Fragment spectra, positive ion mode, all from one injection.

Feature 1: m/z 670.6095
54.0196:31 56.0536:31 87.0446:164[C4H7O2+] 89.0603:63 110.8421:37 165.0921:51[C10H13O2+] 165.2098:45 223.1909:40 397.8665:49 408.2398:50 651.3169:48 670.6088:999[C42H81NNaO3+ precursor]
-> Lipid Cer 42:2;O2 (C42H81NO3, [M+Na]+); chains and positions are not fixed. Another ion of the same compound would help confirm this. (p = 0.93). RT = 399 s

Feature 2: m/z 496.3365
57.0703:47[C4H9+] 60.0812:44[C3H10N+] 71.0858:47[C5H11+] 85.1012:29 86.0964:163[C5H12N+] 89.0597:62 103.0389:56 104.1069:727[C5H14NO+] 105.1103:41 124.9999:50[C2H6O4P+] 133.0859:28 184.0734:999[C5H15NO4P+] 185.0770:56 478.3298:41[C24H49NO6P+ (H2O lost)] 496.3389:110[C24H51NO7P+ precursor]
-> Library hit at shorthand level: LPC 16:0 | C24H50NO7P | [M+H]+. Branching and the place of the chain on the backbone are not determined. Class: lysophosphatidylcholine. RT = 325 s

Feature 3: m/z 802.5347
57.0707:28 67.0550:54[C5H7+] 69.0701:45[C5H9+] 71.0736:43 79.0550:39 81.0699:63[C6H9+] 86.0964:551[C5H12N+] 90.9775:27 91.0549:39 93.0707:37 95.0855:60[C7H11+] 105.0708:27 109.1023:31 121.1025:33 124.9999:63 146.9817:731[C2H5NaO4P+] 147.9870:27 184.0733:999 226.9545:29 619.4704:167 620.4707:87 743.4606:53[C41H69NaO8P+ (C3H9N lost)]
-> The ion is C44H78NNaO8P+. Class: Glycerophospholipids. (p = 0.97). RT = 433 s

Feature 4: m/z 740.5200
57.0703:188[C4H9+] 67.0545:194[C5H7+] 69.0701:93[C5H9+] 71.0857:133[C5H11+] 79.0543:112[C6H7+] 81.0699:260[C6H9+] 83.0856:101[C6H11+] 85.1012:93[C6H13+] 86.0964:220[C5H12N+] 91.0542:119[C7H7+] 93.0698:107[C7H9+] 95.0855:277[C7H11+] 105.0698:89[C8H9+] 109.1011:136[C8H13+] 119.0854:106[C9H11+] 121.1012:68[C9H13+] 133.1012:73[C10H13+] 146.9819:96 184.0734:999[C5H15NO4P+] 313.2726:289[C19H37O3+] 599.5028:333[C39H67O4+] 600.5058:177
-> The ion is C41H75NO8P+. Class: Glycerophospholipids. (p = 1.00). RT = 461 s

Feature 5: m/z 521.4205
55.0547:434[C4H7+] 57.0703:448[C4H9+] 67.0545:405[C5H7+] 69.0701:521[C5H9+] 71.0858:342[C5H11+] 81.0699:634[C6H9+] 83.0491:320[C5H7O+] 83.0856:501[C6H11+] 93.0698:235[C7H9+] 95.0855:658[C7H11+] 97.1012:460[C7H13+] 101.0597:999[C5H9O2+] 104.1069:274 109.1012:367[C8H13+] 111.0440:874[C6H7O2+] 111.1168:241[C8H15+] 119.0870:230 121.1011:281[C9H13+] 129.0546:644[C6H9O3+] 133.1012:235[C10H13+] 147.0652:248[C6H11O4+] 184.0733:537[C9H12O4+•]
-> Level 4: C32H56O5 | [M+H]+. RT = 340 s

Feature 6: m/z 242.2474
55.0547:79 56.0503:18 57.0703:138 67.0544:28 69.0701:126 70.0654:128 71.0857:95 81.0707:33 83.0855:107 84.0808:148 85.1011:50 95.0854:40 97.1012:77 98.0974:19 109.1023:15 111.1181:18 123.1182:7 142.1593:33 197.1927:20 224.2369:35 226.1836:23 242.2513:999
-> No annotation. RT = 341 s

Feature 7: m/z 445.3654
57.0703:386[C4H9+] 69.0702:644[C5H9+] 71.0857:386[C5H11+] 81.0699:411[C6H9+] 83.0856:583[C6H11+] 85.1018:207[C6H13+] 93.0706:201[C7H9+] 95.0852:470[C7H11+] 97.1011:509[C7H13+] 107.0864:283[C8H11+] 109.1012:313[C8H13+] 111.1180:248 121.1023:195 123.1176:98[C9H15+] 135.1173:130[C10H15+] 139.0755:999[C8H11O2+] 149.1344:226 163.1503:199 165.0932:347 193.0884:170 307.3037:259 417.3798:100
-> The ion is C29H49O3+. (p = 0.98). RT = 379 s.
Chance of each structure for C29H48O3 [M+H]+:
  0.06 CC(=CC(=O)c1c(C)c(O)c(C)c(C)c1O)CCCC(C)CCCC(C)CCCC(C)C
  0.03 CC(=CCC1=C(C)C(=O)C2(C)OC2(C)C1=O)CCCC(C)CCCC(C)CCCC(C)C
  0.03 Cc1c(C)c2c(c(C=O)c1O)CCC(C)(CCCC(C)CCCC(C)CCCC(C)C)O2
  0.03 Cc1cc2c(c(C)c1O)C(=O)CC(C)(CCCC(C)CCCC(C)CCCCC(C)C)O2 (in silico)
  0.85 none of these

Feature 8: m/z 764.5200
57.0703:230[C4H9+] 67.0545:283[C5H7+] 69.0702:117[C5H9+] 71.0858:182[C5H11+] 79.0544:218[C6H7+] 81.0699:297[C6H9+] 83.0856:145[C6H11+] 85.1012:116[C6H13+] 86.0964:206[C5H12N+] 91.0541:273[C7H7+] 93.0699:202[C7H9+] 95.0855:340[C7H11+] 105.0700:169[C8H9+] 109.1012:178[C8H13+] 117.0700:122[C9H9+] 119.0856:182[C9H11+] 121.1012:120[C9H13+] 131.0856:157[C10H11+] 184.0734:999[C5H15NO4P+] 623.5032:509[C41H67O4+] 624.5055:218 625.5167:131[C41H69O4+]
-> The ion is C43H75NO8P+. Class: Glycerophospholipids. (p = 1.00). RT = 464 s

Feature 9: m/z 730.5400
69.0450:134 86.0963:105[C5H12N+] 87.0446:32 125.0011:39 184.0734:999[C5H15NO4P+] 185.0777:59
-> [M+H]+ of PC 32:2, C40H76NO8P (rule-based lipid annotation). RT = 438 s

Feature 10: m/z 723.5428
67.0549:36 71.0733:60 81.0708:51[C6H9+] 86.0964:999[C5H12N+] 87.1006:51 95.0864:36 104.1077:41[C5H14NO+] 125.0013:44 146.9818:733[C2H5NaO4P+] 184.0734:804 185.0773:57 186.0809:35 500.4889:31 540.3949:47 540.4755:873 541.3975:42[C29H59NaO5P+] 541.4778:402 542.4831:68 664.4673:453[C36H68NNaO6P+ (C3H9N lost)] 665.4717:237 666.4792:59[C36H70NNaO6P+ (C3H7N lost)] 723.5410:152[C39H77N2NaO6P+ precursor]
-> C39H77N2NaO6P+; most likely C39H77N2O6P as [M+Na]+. No structure assigned. Class: Sphingolipids. (p = 0.95). RT = 332 s

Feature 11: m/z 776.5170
57.0707:72[C4H9+] 67.0546:70[C5H7+] 69.0707:62[C5H9+] 71.0738:63 71.0862:55[C5H11+] 79.0550:48[C6H7+] 81.0699:85[C6H9+] 85.1019:23 86.0964:653[C5H12N+] 93.0706:46[C7H9+] 95.0855:85[C7H11+] 105.0708:40 125.0014:47 133.1021:30 146.9818:999[C2H5NaO4P+] 184.0735:741 185.0766:72 285.2460:43 593.4547:222 594.4576:108 595.4778:39 717.4597:39
-> C42H76NNaO8P+; most likely C42H76NO8P as [M+Na]+. No structure assigned. Class: Glycerophospholipids. (p = 0.97). RT = 455 s

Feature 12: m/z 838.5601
86.0964:388[C5H12N+] 90.9773:42 125.0013:55 146.9818:145 158.9656:20 184.0733:999[C5H15NO4P+] 226.9549:65 655.4891:136 656.5067:62
-> The ion is C46H81NO10P+. Class: Glycerophospholipids. (p = 0.97). RT = 406 s

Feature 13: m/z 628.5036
57.0703:237[C4H9+] 67.0545:76[C5H7+] 69.0702:79[C5H9+] 71.0858:262[C5H11+] 73.0650:75[C4H9O+] 81.0700:100[C6H9+] 83.0855:93[C6H11+] 85.1012:163[C6H13+] 87.0440:63[C4H7O2+] 89.0597:999[C4H9O2+] 93.0707:48[C7H9+] 95.0854:108[C7H11+] 97.1013:126[C7H13+] 109.1012:80[C8H13+] 111.1169:64[C8H15+] 117.0911:66[C6H13O2+] 121.1025:46 133.0860:501[C6H13O3+] 177.1124:153[C8H17O4+] 277.2151:55[C18H29O2+] 279.2309:112[C18H31O2+] 447.3473:64
-> C32H70NO10+; most likely C32H66O10 as [M+NH4]+. No structure assigned. Class: Organooxygen compounds. (p = 0.94). RT = 337 s.
Chance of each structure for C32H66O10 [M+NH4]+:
  0.50 CCCCCCCCCCCCCCOCCOCCOCCOCCOCCOCCOCCOCCOCCO
  0.50 none of these

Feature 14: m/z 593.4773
55.0547:204[C4H7+] 67.0545:584[C5H7+] 69.0701:402[C5H9+] 73.0650:239[C4H9O+] 81.0699:961[C6H9+] 83.0855:333[C6H11+] 93.0698:336[C7H9+] 95.0854:999[C7H11+] 97.1012:346[C7H13+] 107.0855:317[C8H11+] 109.1012:463[C8H13+] 119.0856:258[C9H11+] 121.1013:501[C9H13+] 123.1168:360[C9H15+] 133.1014:211[C10H13+] 135.1169:221[C10H15+] 137.1344:207 139.1118:226[C9H15O+] 147.1170:188[C11H15+] 279.2315:423[C18H31O2+] 316.2004:446 557.4557:227[C36H61O4+ (2 H2O lost)]
-> The ion is C36H65O6+. Class: Fatty Acyls. (p = 0.99). RT = 343 s

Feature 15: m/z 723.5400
67.0550:221[C5H7+] 69.0705:95[C5H9+] 79.0549:237[C6H7+] 81.0706:278[C6H9+] 86.0964:999[C5H12N+] 93.0704:123[C7H9+] 95.0862:109[C7H11+] 107.0865:73[C8H11+] 109.1019:91[C8H13+] 119.0867:100 121.1020:84[C9H13+] 146.9816:864[C2H5NaO4P+] 184.0733:669 203.1813:84 360.2661:81 361.2805:326[C20H38N2NaO2+] 364.2659:233[C25H34NO+] 540.4008:113 540.4734:774[C34H63NNaO2+] 541.4799:379 664.4619:433 665.4846:262[C37H71NaO6P+ (C2H6N2 lost)]
-> C39H77N2NaO6P+; most likely C39H77N2O6P as [M+Na]+. No structure assigned. Class: Sphingolipids. (p = 0.93). RT = 459 s

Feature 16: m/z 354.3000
55.0547:22 57.0703:52[C4H9+] 69.0701:39 70.0654:506[C4H8N+] 71.0687:27 71.0858:38 72.0810:95[C4H10N+] 73.0285:23 81.0700:38 83.0856:38 85.1019:20 95.0854:57[C7H11+] 97.1020:36 109.1012:43[C8H13+] 111.1168:21 116.0706:999[C5H10NO2+] 117.0740:63 118.0862:78[C5H12NO2+] 184.0736:27 310.3104:27 354.2997:106[C21H40NO3+ precursor]
-> The ion is C21H40NO3+. Class: Carboxylic acids and derivatives. (p = 1.00). RT = 337 s

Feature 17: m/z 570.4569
57.0703:153[C4H9+] 71.0857:163[C5H11+] 73.0650:27[C4H9O+] 85.1012:117[C6H13+] 87.0441:49[C4H7O2+] 89.0597:999[C4H9O2+] 90.0630:44 117.0910:21[C6H13O2+] 133.0860:649[C6H13O3+] 134.0894:48 177.1121:197[C8H17O4+] 184.0734:26 221.1378:29[C10H21O5+] 283.1740:24[C12H27O7+] 371.2274:142 372.2302:33 447.3472:37 553.4321:22[C29H61O9+ (NH3 lost)]
-> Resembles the [M+NH4]+ spectrum of Polidocanol (CCCCCCCCCCCCOCCOCCOCCOCCOCCOCCOCCOCCOCCO, m/z 600.4681); the precursor differs by -CH2O. Ion C29H64NO9+, neutral C29H60O9. The formula is firmer than the structure. RT = 329 s

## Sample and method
Organism: Homo sapiens
Instrument: Q Exactive
Preparation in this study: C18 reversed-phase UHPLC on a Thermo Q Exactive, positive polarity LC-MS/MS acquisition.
Sample: method: C18 RP-UHPLC, positive mode, Q Exactive; material: blood plasma
Project: ONR HumanStudy
Accession: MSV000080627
